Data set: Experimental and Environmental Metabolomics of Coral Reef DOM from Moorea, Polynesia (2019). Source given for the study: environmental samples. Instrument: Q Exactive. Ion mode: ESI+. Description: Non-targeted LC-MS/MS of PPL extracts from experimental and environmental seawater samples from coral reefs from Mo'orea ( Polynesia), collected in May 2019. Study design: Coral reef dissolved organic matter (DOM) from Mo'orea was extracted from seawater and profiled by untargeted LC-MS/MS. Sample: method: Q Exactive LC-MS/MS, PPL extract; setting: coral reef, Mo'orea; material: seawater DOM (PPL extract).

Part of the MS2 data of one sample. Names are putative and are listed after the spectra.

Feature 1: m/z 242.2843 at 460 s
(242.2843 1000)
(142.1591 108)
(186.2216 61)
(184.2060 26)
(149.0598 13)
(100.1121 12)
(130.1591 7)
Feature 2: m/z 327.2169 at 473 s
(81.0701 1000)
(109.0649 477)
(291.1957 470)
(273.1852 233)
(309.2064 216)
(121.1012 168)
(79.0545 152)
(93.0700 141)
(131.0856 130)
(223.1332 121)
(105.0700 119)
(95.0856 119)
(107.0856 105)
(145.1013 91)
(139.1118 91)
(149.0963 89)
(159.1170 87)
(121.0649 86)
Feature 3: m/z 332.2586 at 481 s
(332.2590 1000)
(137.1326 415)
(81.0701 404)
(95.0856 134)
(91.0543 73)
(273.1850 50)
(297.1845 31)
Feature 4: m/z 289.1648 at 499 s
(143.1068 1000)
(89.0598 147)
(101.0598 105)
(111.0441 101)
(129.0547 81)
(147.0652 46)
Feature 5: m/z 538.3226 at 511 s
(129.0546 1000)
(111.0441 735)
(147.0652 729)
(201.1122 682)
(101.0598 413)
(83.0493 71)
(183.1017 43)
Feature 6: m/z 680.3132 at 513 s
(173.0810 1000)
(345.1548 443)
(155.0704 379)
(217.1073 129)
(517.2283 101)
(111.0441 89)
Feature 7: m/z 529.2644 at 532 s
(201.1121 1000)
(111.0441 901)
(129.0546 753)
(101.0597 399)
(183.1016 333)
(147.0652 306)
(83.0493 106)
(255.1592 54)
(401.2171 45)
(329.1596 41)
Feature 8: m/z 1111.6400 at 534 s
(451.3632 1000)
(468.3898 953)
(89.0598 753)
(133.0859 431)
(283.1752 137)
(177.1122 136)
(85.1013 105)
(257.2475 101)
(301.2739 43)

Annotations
1 (242.2843): Losses: C4H8 (butene) to 186.2216. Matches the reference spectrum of Tetrabutylammonium. Formula C16H36N, ion [M]+, structure CCCC[N+](CCCC)(CCCC)CCCC. Belongs to Organonitrogen compounds.
2 (327.2169): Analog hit: FA 18:2;O3 | [M+H-H2O]+ | delta +15.9949 | +O. That gives C18H31O5+. The formula is firmer than the structure.
3 (332.2586): The ion is C21H34NO2+.
4 (289.1648): Likely formula C14H24O6 ([M+H]+, ion C14H25O6+).
5 (538.3226): Likely formula C25H44O11 ([M+NH4]+, ion C25H48NO11+).
6 (680.3132): Likely formula C30H46O16 ([M+NH4]+, ion C30H50NO16+).
Chance of each structure for C30H46O16 [M+NH4]+: O=C(O)CCCCC(=O)OCCOC(=O)CCCCC(=O)OCCOC(=O)CCCCC(=O)OCCOC(=O)CCCCC(=O)O (in silico), p=19% | not listed, p=81%
7 (529.2644): Tentative composition C26H41O11+. Another ion of the same compound would help confirm this. Confidence 0.85.
8 (1111.6400): Likely formula C28H48O10 ([2M+Na]+, ion C56H96NaO20+). Another ion of the same compound would help confirm this. Confidence 0.90.
